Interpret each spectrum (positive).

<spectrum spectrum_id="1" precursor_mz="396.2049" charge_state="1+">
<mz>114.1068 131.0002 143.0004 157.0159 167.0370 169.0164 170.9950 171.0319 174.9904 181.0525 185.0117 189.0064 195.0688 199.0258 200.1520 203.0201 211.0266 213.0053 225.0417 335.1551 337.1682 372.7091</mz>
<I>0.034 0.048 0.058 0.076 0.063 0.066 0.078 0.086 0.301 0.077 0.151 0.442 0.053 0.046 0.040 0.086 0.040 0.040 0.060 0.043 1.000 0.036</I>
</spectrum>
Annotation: No confident match or formula. Eluted at 5.0 min.

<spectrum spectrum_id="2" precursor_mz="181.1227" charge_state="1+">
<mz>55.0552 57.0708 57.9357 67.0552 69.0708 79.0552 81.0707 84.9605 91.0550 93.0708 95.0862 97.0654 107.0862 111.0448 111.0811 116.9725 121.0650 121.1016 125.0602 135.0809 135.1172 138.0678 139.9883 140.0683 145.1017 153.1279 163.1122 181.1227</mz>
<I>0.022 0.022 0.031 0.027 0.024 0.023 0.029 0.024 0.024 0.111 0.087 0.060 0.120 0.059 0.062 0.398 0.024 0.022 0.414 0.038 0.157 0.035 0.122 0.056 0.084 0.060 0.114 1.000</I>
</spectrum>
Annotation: Ion C11H17O2+, likely [M+H]+ of C11H16O2; structure open. (p = 0.95). Eluted at 5.0 min.
Assigned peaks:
  181.1227: C11H17O2+ (precursor)
  163.1122: C11H15O+ (loss of H2O)
  153.1279: C10H17O+ (loss of CO)
  145.1017: C11H13+ (loss of 2 H2O)
  135.0809: C9H11O+ (loss of C2H6O)
  125.0602: C7H9O2+ (loss of C4H8)
  121.0650: C8H9O+ (loss of C3H8O)
  111.0811: C7H11O+ (loss of C4H6O)
  111.0448: C6H7O2+ (loss of C5H10)
  107.0862: C8H11+ (loss of C3H6O2)
  97.0654: C6H9O+ (loss of C5H8O)
  95.0862: C7H11+ (loss of C4H6O2)
  93.0708: C7H9+ (loss of C4H8O2)
  91.0550: C7H7+ (loss of C4H10O2)
  81.0707: C6H9+
  79.0552: C6H7+
  69.0708: C5H9+
  67.0552: C5H7+
  57.0708: C4H9+
  55.0552: C4H7+

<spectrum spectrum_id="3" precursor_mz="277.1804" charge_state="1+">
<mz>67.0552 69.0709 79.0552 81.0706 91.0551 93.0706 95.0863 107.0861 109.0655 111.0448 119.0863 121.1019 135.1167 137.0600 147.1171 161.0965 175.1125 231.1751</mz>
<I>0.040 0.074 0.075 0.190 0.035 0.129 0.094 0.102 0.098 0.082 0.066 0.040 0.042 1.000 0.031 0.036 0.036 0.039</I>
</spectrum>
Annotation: Composition C17H25O3+; not identified further. (p = 1.00). Eluted at 5.0 min.
Assigned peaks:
  137.0600: C8H9O2+
  119.0863: C9H11+
  111.0448: C6H7O2+
  109.0655: C7H9O+
  107.0861: C8H11+
  95.0863: C7H11+
  93.0706: C7H9+
  81.0706: C6H9+
  79.0552: C6H7+
  69.0709: C5H9+

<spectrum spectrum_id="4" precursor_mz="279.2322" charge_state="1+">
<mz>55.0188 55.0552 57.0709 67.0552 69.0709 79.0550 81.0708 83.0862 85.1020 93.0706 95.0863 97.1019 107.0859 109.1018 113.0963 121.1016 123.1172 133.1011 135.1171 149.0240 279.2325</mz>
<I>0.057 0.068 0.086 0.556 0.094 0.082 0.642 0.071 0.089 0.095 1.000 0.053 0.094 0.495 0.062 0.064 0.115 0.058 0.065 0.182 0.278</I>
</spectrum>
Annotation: Composition C18H31O2+; not identified further. Class: Fatty Acyls. (p = 1.00). Eluted at 5.0 min.
Assigned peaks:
  279.2325: C18H31O2+ (precursor)
  123.1172: C9H15+
  113.0963: C7H13O+
  109.1018: C8H13+
  107.0859: C8H11+
  97.1019: C7H13+
  95.0863: C7H11+
  93.0706: C7H9+
  85.1020: C6H13+
  83.0862: C6H11+
  81.0708: C6H9+
  79.0550: C6H7+
  69.0709: C5H9+
  67.0552: C5H7+
  57.0709: C4H9+
  55.0552: C4H7+
  55.0188: C3H3O+

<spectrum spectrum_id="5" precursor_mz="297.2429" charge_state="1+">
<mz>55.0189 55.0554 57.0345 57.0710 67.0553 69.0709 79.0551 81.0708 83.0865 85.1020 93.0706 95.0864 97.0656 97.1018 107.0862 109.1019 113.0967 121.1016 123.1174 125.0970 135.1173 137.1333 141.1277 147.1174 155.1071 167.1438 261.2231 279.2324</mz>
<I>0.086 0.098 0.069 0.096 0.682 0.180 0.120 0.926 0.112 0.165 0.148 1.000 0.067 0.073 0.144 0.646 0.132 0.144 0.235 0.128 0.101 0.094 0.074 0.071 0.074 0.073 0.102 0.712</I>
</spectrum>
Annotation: Composition C18H33O3+; not identified further. (p = 1.00). Eluted at 5.0 min.
Assigned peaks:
  279.2324: C18H31O2+ (loss of H2O)
  261.2231: C18H29O+ (loss of 2 H2O)
  167.1438: C11H19O+
  155.1071: C9H15O2+
  141.1277: C9H17O+
  137.1333: C10H17+
  125.0970: C8H13O+
  123.1174: C9H15+
  113.0967: C7H13O+
  109.1019: C8H13+
  107.0862: C8H11+
  97.1018: C7H13+
  97.0656: C6H9O+
  95.0864: C7H11+
  93.0706: C7H9+
  85.1020: C6H13+
  83.0865: C6H11+
  81.0708: C6H9+
  79.0551: C6H7+
  69.0709: C5H9+
  67.0553: C5H7+
  57.0710: C4H9+
  57.0345: C3H5O+
  55.0554: C4H7+
  55.0189: C3H3O+

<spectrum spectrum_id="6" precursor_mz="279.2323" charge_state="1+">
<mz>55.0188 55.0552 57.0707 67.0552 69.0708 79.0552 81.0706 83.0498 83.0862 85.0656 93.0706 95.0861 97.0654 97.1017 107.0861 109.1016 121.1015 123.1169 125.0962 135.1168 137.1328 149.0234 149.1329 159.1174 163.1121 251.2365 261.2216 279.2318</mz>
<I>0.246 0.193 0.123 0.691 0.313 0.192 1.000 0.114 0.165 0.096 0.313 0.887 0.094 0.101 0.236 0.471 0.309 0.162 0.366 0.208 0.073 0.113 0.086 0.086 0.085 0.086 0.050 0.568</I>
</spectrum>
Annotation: Composition C18H31O2+; not identified further. Class: Fatty Acyls. (p = 1.00). Eluted at 5.0 min.
Assigned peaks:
  279.2318: C18H31O2+ (precursor)
  261.2216: C18H29O+ (loss of H2O)
  251.2365: C17H31O+ (loss of CO)
  163.1121: C11H15O+
  149.1329: C11H17+
  137.1328: C10H17+
  125.0962: C8H13O+
  123.1169: C9H15+
  109.1016: C8H13+
  107.0861: C8H11+
  97.1017: C7H13+
  97.0654: C6H9O+
  95.0861: C7H11+
  93.0706: C7H9+
  85.0656: C5H9O+
  83.0862: C6H11+
  83.0498: C5H7O+
  81.0706: C6H9+
  79.0552: C6H7+
  69.0708: C5H9+
  67.0552: C5H7+
  57.0707: C4H9+
  55.0552: C4H7+
  55.0188: C3H3O+

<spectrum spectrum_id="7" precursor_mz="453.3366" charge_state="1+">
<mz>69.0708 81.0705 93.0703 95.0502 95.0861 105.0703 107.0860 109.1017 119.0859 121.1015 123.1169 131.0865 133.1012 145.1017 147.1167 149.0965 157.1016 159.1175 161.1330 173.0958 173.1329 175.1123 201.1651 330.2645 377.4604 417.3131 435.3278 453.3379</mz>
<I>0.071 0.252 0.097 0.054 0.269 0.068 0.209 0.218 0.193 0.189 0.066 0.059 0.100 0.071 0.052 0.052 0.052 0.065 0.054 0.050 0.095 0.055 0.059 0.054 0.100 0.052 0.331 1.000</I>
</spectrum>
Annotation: Composition C30H45O3+; not identified further. (p = 1.00). Eluted at 5.0 min.
Assigned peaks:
  453.3379: C30H45O3+ (precursor)
  435.3278: C30H43O2+ (loss of H2O)
  201.1651: C15H21+
  175.1123: C12H15O+
  173.1329: C13H17+
  173.0958: C12H13O+
  161.1330: C12H17+
  159.1175: C12H15+
  157.1016: C12H13+
  149.0965: C10H13O+
  145.1017: C11H13+
  131.0865: C10H11+
  123.1169: C9H15+
  119.0859: C9H11+
  109.1017: C8H13+
  107.0860: C8H11+
  105.0703: C8H9+
  95.0861: C7H11+
  95.0502: C6H7O+
  93.0703: C7H9+
  81.0705: C6H9+
  69.0708: C5H9+

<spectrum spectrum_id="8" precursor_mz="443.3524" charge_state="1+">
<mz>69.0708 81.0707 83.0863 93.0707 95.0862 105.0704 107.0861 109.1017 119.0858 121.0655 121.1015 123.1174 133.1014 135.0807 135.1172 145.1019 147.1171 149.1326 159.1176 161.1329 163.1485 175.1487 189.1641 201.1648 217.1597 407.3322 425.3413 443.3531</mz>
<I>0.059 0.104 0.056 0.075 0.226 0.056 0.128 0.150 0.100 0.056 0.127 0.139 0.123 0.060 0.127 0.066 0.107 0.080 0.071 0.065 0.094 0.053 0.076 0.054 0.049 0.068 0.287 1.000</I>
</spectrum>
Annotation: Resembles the [M+H-2H2O]+ spectrum of Protopanaxatriol (CC(C)=CCCC(C)(O)C1CCC2(C)C1C(O)CC1C3(C)CCC(O)C(C)(C)C3C(O)CC12C, m/z 441.3727); the precursor differs by +O -CH2. That gives C29H47O3+. Treat the relationship as a lead only. Eluted at 5.1 min.
Assigned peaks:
  443.3531: C29H47O3+ (precursor)
  425.3413: C29H45O2+ (loss of H2O)
  407.3322: C29H43O+ (loss of 2 H2O)
  217.1597: C15H21O+
  201.1648: C15H21+
  189.1641: C14H21+
  175.1487: C13H19+
  163.1485: C12H19+
  161.1329: C12H17+
  159.1176: C12H15+
  149.1326: C11H17+
  145.1019: C11H13+
  135.0807: C9H11O+
  123.1174: C9H15+
  121.0655: C8H9O+
  119.0858: C9H11+
  109.1017: C8H13+
  107.0861: C8H11+
  105.0704: C8H9+
  95.0862: C7H11+
  93.0707: C7H9+
  83.0863: C6H11+
  81.0707: C6H9+
  69.0708: C5H9+

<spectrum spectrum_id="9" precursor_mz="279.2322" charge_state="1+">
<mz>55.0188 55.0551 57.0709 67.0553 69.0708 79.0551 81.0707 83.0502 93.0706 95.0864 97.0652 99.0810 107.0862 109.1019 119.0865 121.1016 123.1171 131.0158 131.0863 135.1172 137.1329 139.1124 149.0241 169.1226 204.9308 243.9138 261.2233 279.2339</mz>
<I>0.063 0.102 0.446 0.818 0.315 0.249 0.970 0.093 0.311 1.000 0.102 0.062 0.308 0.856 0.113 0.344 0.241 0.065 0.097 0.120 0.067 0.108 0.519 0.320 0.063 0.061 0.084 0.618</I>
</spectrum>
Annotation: Composition C18H31O2+; not identified further. Class: Fatty Acyls. (p = 1.00). Eluted at 5.1 min.
Assigned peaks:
  279.2339: C18H31O2+ (precursor)
  261.2233: C18H29O+ (loss of H2O)
  169.1226: C10H17O2+
  139.1124: C9H15O+
  137.1329: C10H17+
  131.0863: C10H11+
  123.1171: C9H15+
  119.0865: C9H11+
  109.1019: C8H13+
  107.0862: C8H11+
  99.0810: C6H11O+
  97.0652: C6H9O+
  95.0864: C7H11+
  93.0706: C7H9+
  83.0502: C5H7O+
  81.0707: C6H9+
  79.0551: C6H7+
  69.0708: C5H9+
  67.0553: C5H7+
  57.0709: C4H9+
  55.0551: C4H7+
  55.0188: C3H3O+

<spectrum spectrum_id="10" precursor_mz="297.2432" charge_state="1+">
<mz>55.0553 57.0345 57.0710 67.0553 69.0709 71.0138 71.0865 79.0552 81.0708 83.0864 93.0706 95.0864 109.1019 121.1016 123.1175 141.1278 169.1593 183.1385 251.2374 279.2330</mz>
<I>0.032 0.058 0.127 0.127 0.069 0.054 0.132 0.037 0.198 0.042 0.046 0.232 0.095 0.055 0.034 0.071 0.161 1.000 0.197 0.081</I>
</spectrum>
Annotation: Composition C18H33O3+; not identified further. (p = 1.00). Eluted at 5.1 min.
Assigned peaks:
  279.2330: C18H31O2+ (loss of H2O)
  251.2374: C17H31O+ (loss of CH2O2)
  183.1385: C11H19O2+
  169.1593: C11H21O+
  141.1278: C9H17O+
  109.1019: C8H13+
  95.0864: C7H11+
  93.0706: C7H9+
  83.0864: C6H11+
  81.0708: C6H9+
  71.0865: C5H11+
  71.0138: C3H3O2+
  69.0709: C5H9+
  67.0553: C5H7+
  57.0710: C4H9+
  57.0345: C3H5O+

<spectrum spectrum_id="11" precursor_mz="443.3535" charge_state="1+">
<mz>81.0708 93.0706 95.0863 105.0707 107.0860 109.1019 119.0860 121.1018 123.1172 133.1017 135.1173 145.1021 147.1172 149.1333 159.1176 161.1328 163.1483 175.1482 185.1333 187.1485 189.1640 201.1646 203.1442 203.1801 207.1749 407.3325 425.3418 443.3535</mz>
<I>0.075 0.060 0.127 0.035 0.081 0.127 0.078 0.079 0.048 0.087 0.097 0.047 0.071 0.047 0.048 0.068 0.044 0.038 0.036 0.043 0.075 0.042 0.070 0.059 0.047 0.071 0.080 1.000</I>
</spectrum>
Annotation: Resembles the [M+H-2H2O]+ spectrum of Protopanaxatriol (CC(C)=CCCC(C)(O)C1CCC2(C)C1C(O)CC1C3(C)CCC(O)C(C)(C)C3C(O)CC12C, m/z 441.3727); the precursor differs by +O -CH2. Ion formula C29H47O3+. The scaffold is a hypothesis. Eluted at 5.1 min.
Assigned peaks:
  443.3535: C29H47O3+ (precursor)
  425.3418: C29H45O2+ (loss of H2O)
  407.3325: C29H43O+ (loss of 2 H2O)
  207.1749: C14H23O+
  203.1801: C15H23+
  203.1442: C14H19O+
  201.1646: C15H21+
  189.1640: C14H21+
  187.1485: C14H19+
  185.1333: C14H17+
  175.1482: C13H19+
  163.1483: C12H19+
  161.1328: C12H17+
  159.1176: C12H15+
  149.1333: C11H17+
  145.1021: C11H13+
  123.1172: C9H15+
  119.0860: C9H11+
  109.1019: C8H13+
  107.0860: C8H11+
  105.0707: C8H9+
  95.0863: C7H11+
  93.0706: C7H9+
  81.0708: C6H9+

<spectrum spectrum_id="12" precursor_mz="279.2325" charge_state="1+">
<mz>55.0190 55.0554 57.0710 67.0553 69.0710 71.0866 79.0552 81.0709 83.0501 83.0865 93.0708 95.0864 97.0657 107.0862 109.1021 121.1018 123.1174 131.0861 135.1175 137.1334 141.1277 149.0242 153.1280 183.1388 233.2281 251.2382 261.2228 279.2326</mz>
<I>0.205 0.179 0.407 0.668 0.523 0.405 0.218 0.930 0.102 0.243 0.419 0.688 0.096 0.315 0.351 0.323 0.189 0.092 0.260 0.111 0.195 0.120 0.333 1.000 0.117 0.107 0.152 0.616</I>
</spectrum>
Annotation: Composition C18H31O2+; not identified further. Class: Fatty Acyls. (p = 1.00). Eluted at 5.1 min.
Assigned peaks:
  279.2326: C18H31O2+ (precursor)
  261.2228: C18H29O+ (loss of H2O)
  251.2382: C17H31O+ (loss of CO)
  233.2281: C17H29+ (loss of CH2O2)
  183.1388: C11H19O2+ (loss of C7H12)
  153.1280: C10H17O+
  141.1277: C9H17O+
  137.1334: C10H17+
  131.0861: C10H11+
  123.1174: C9H15+
  109.1021: C8H13+
  107.0862: C8H11+
  97.0657: C6H9O+
  95.0864: C7H11+
  93.0708: C7H9+
  83.0865: C6H11+
  83.0501: C5H7O+
  81.0709: C6H9+
  79.0552: C6H7+
  71.0866: C5H11+
  69.0710: C5H9+
  67.0553: C5H7+
  57.0710: C4H9+
  55.0554: C4H7+
  55.0190: C3H3O+

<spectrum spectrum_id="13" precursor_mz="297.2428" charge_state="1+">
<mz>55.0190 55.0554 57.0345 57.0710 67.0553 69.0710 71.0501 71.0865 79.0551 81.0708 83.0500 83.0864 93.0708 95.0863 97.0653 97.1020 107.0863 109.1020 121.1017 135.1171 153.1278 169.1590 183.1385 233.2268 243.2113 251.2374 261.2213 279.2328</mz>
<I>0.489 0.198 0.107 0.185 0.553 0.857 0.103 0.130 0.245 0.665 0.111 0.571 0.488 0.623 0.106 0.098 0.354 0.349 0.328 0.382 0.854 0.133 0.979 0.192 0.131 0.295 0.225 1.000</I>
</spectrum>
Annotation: Composition C18H33O3+; not identified further. Class: Fatty Acyls. (p = 1.00). Eluted at 5.1 min.
Assigned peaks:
  279.2328: C18H31O2+ (loss of H2O)
  261.2213: C18H29O+ (loss of 2 H2O)
  251.2374: C17H31O+ (loss of CH2O2)
  243.2113: C18H27+ (loss of 3 H2O)
  233.2268: C17H29+ (loss of CH2O2 + H2O)
  183.1385: C11H19O2+
  169.1590: C11H21O+
  153.1278: C10H17O+
  109.1020: C8H13+
  107.0863: C8H11+
  97.1020: C7H13+
  97.0653: C6H9O+
  95.0863: C7H11+
  93.0708: C7H9+
  83.0864: C6H11+
  83.0500: C5H7O+
  81.0708: C6H9+
  79.0551: C6H7+
  71.0865: C5H11+
  71.0501: C4H7O+
  69.0710: C5H9+
  67.0553: C5H7+
  57.0710: C4H9+
  57.0345: C3H5O+
  55.0554: C4H7+
  55.0190: C3H3O+

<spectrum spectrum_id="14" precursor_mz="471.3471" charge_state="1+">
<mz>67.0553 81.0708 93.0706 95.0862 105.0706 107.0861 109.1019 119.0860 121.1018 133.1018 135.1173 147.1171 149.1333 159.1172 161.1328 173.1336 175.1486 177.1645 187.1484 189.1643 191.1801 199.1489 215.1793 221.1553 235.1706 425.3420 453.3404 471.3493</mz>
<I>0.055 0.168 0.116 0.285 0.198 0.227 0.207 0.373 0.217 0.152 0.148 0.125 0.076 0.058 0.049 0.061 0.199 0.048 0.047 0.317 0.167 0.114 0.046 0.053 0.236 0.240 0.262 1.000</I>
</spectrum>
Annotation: C30H46O4, [M+H]+: enoxolone or an isomer (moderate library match). C12(C)CCC3(C)CCC(C)(C(=O)O)CC3C1=CC(=O)C1C3(C)CCC(O)C(C)(C)C3CCC12C Alternative with the same formula: CC1(C(=O)O)CCC2(C)CCC3(C)C(=C2C1)CC(=O)C1C2(C)CCC(O)C(C)(C)C2CCC13C. Compound class: Lipids and lipid-like molecules / Prenol lipids. Eluted at 5.1 min.
Assigned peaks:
  471.3493: C30H47O4+ (precursor)
  453.3404: C30H45O3+ (loss of H2O)
  425.3420: C29H45O2+ (loss of CH2O2)
  235.1706: C15H23O2+
  199.1489: C15H19+
  191.1801: C14H23+
  189.1643: C14H21+
  177.1645: C13H21+
  175.1486: C13H19+
  173.1336: C13H17+
  161.1328: C12H17+
  159.1172: C12H15+
  149.1333: C11H17+
  119.0860: C9H11+
  109.1019: C8H13+
  107.0861: C8H11+
  105.0706: C8H9+
  95.0862: C7H11+
  93.0706: C7H9+
  81.0708: C6H9+
  67.0553: C5H7+

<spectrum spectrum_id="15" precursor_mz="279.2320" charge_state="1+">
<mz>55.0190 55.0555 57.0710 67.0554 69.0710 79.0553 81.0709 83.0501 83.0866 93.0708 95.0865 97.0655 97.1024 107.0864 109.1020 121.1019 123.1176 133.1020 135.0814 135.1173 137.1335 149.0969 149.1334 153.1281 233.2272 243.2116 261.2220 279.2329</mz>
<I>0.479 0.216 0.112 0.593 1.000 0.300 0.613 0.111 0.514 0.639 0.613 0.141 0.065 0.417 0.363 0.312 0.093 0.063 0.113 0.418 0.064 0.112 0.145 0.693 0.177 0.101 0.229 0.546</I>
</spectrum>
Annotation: Composition C18H31O2+; not identified further. Class: Fatty Acyls. (p = 1.00). Eluted at 5.2 min.
Assigned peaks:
  279.2329: C18H31O2+ (precursor)
  261.2220: C18H29O+ (loss of H2O)
  243.2116: C18H27+ (loss of 2 H2O)
  233.2272: C17H29+ (loss of CH2O2)
  153.1281: C10H17O+
  149.1334: C11H17+
  149.0969: C10H13O+
  137.1335: C10H17+
  135.0814: C9H11O+
  123.1176: C9H15+
  109.1020: C8H13+
  107.0864: C8H11+
  97.1024: C7H13+
  97.0655: C6H9O+
  95.0865: C7H11+
  93.0708: C7H9+
  83.0866: C6H11+
  83.0501: C5H7O+
  81.0709: C6H9+
  79.0553: C6H7+
  69.0710: C5H9+
  67.0554: C5H7+
  57.0710: C4H9+
  55.0190: C3H3O+

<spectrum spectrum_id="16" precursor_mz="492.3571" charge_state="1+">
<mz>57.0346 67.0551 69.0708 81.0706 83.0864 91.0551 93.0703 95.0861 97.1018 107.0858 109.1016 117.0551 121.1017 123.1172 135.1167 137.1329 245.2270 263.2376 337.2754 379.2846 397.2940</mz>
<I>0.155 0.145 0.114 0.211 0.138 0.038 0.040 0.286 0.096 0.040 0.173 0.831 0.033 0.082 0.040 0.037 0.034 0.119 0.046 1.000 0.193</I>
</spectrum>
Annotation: Ion C25H50NO8+, likely [M+NH4]+ of C25H46O8; structure open. Class: Fatty Acyls. (p = 0.99). Eluted at 5.2 min.
Assigned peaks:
  397.2940: C23H41O5+ (loss of C2H9NO3)
  379.2846: C23H39O4+
  263.2376: C18H31O+
  123.1172: C9H15+
  117.0551: C5H9O3+
  109.1016: C8H13+
  107.0858: C8H11+
  97.1018: C7H13+
  95.0861: C7H11+
  83.0864: C6H11+
  81.0706: C6H9+
  69.0708: C5H9+
  67.0551: C5H7+
  57.0346: C3H5O+

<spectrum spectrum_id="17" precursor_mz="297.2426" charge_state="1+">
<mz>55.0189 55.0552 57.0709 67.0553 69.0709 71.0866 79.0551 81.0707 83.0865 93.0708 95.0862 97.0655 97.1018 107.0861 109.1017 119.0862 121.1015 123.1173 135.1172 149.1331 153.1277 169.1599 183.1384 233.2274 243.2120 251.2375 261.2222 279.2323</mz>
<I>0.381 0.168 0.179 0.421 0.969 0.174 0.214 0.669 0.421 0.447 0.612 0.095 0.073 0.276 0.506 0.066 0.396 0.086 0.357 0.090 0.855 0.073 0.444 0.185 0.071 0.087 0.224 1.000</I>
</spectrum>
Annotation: Composition C18H33O3+; not identified further. Class: Fatty Acyls. (p = 1.00). Eluted at 5.2 min.
Assigned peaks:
  279.2323: C18H31O2+ (loss of H2O)
  261.2222: C18H29O+ (loss of 2 H2O)
  251.2375: C17H31O+ (loss of CH2O2)
  243.2120: C18H27+ (loss of 3 H2O)
  233.2274: C17H29+ (loss of CH2O2 + H2O)
  183.1384: C11H19O2+
  169.1599: C11H21O+
  153.1277: C10H17O+
  149.1331: C11H17+
  123.1173: C9H15+
  119.0862: C9H11+
  109.1017: C8H13+
  107.0861: C8H11+
  97.1018: C7H13+
  97.0655: C6H9O+
  95.0862: C7H11+
  93.0708: C7H9+
  83.0865: C6H11+
  81.0707: C6H9+
  79.0551: C6H7+
  71.0866: C5H11+
  69.0709: C5H9+
  67.0553: C5H7+
  57.0709: C4H9+
  55.0552: C4H7+
  55.0189: C3H3O+

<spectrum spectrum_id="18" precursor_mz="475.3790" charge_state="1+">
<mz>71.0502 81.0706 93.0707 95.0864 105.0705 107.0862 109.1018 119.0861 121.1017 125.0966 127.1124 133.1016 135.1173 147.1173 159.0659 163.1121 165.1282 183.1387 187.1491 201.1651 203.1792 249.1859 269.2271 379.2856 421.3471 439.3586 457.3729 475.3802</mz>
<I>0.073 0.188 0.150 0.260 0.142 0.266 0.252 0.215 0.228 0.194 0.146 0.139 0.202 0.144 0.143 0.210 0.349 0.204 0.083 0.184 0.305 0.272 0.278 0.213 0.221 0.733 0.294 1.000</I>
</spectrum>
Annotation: Ion formula probably C30H51O4+. (p = 0.85). Eluted at 5.2 min.
Assigned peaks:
  475.3802: C30H51O4+ (precursor)
  439.3586: C30H47O2+ (loss of 2 H2O)
  421.3471: C30H45O+ (loss of 3 H2O)
  379.2856: C23H39O4+ (loss of C7H12)
  269.2271: C20H29+
  249.1859: C16H25O2+
  203.1792: C15H23+
  201.1651: C15H21+
  187.1491: C14H19+
  183.1387: C11H19O2+
  165.1282: C11H17O+
  163.1121: C11H15O+
  159.0659: C7H11O4+
  127.1124: C8H15O+
  125.0966: C8H13O+
  119.0861: C9H11+
  109.1018: C8H13+
  107.0862: C8H11+
  105.0705: C8H9+
  95.0864: C7H11+
  93.0707: C7H9+
  81.0706: C6H9+
  71.0502: C4H7O+

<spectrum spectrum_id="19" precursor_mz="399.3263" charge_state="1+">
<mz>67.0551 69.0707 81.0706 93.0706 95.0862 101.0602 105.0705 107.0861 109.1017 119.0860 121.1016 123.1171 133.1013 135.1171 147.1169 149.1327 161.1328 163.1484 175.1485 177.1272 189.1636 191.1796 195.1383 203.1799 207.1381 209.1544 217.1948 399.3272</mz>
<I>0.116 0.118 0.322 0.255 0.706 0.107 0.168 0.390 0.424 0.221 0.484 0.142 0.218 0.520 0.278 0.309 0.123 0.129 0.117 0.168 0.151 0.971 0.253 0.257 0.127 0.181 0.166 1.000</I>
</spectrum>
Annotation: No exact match. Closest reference: Obeticholic acid, CCC1C(O)C2C3CCC(C(C)CCC(=O)O)C3(C)CCC2C2(C)CCC(O)CC12 ([M+H-2H2O]+ 385.3101), shifted by +14.0157 (+CH2). Ion formula C27H43O2+. Suggests one more CH2 (methylated form or homolog). Treat the relationship as a lead only. Eluted at 5.2 min.
Assigned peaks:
  399.3272: C27H43O2+ (precursor)
  217.1948: C16H25+
  209.1544: C13H21O2+
  207.1381: C13H19O2+
  203.1799: C15H23+
  195.1383: C12H19O2+
  191.1796: C14H23+
  189.1636: C14H21+
  177.1272: C12H17O+
  175.1485: C13H19+
  163.1484: C12H19+
  161.1328: C12H17+
  149.1327: C11H17+
  123.1171: C9H15+
  119.0860: C9H11+
  109.1017: C8H13+
  107.0861: C8H11+
  105.0705: C8H9+
  101.0602: C5H9O2+
  95.0862: C7H11+
  93.0706: C7H9+
  81.0706: C6H9+
  69.0707: C5H9+
  67.0551: C5H7+

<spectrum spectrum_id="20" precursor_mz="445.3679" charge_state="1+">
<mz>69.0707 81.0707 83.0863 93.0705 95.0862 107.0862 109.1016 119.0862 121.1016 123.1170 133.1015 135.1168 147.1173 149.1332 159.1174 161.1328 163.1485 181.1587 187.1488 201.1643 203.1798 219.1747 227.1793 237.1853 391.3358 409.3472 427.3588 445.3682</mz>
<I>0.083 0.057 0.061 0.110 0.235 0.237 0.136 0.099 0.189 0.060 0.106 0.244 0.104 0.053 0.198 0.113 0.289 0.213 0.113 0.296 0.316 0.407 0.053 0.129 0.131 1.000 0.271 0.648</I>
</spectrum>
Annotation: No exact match. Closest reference: 22-hydroxy-7-hopanone, CC(C)(O)C1CCC2(C)C1CCC1(C)C2CCC2C3(C)CCCC(C)(C)C3CC(=O)C21C ([M+H]+ 443.3884), shifted by +1.9793 (+O -CH2). Ion C29H49O3+, neutral C29H48O3. The scaffold is a hypothesis. Eluted at 5.2 min.
Assigned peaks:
  445.3682: C29H49O3+ (precursor)
  427.3588: C29H47O2+ (loss of H2O)
  409.3472: C29H45O+ (loss of 2 H2O)
  219.1747: C15H23O+
  203.1798: C15H23+
  201.1643: C15H21+
  187.1488: C14H19+
  181.1587: C12H21O+
  163.1485: C12H19+
  161.1328: C12H17+
  159.1174: C12H15+
  149.1332: C11H17+
  123.1170: C9H15+
  119.0862: C9H11+
  109.1016: C8H13+
  107.0862: C8H11+
  95.0862: C7H11+
  93.0705: C7H9+
  83.0863: C6H11+
  81.0707: C6H9+
  69.0707: C5H9+

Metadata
Organism or sample type: Cerbera manghas
MS platform: Q Exactive
Extract: ethyl acetate (100%)
Method: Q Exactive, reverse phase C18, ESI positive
Material: leaves
Dataset: sdiv ecometabolomics toydataset
Repository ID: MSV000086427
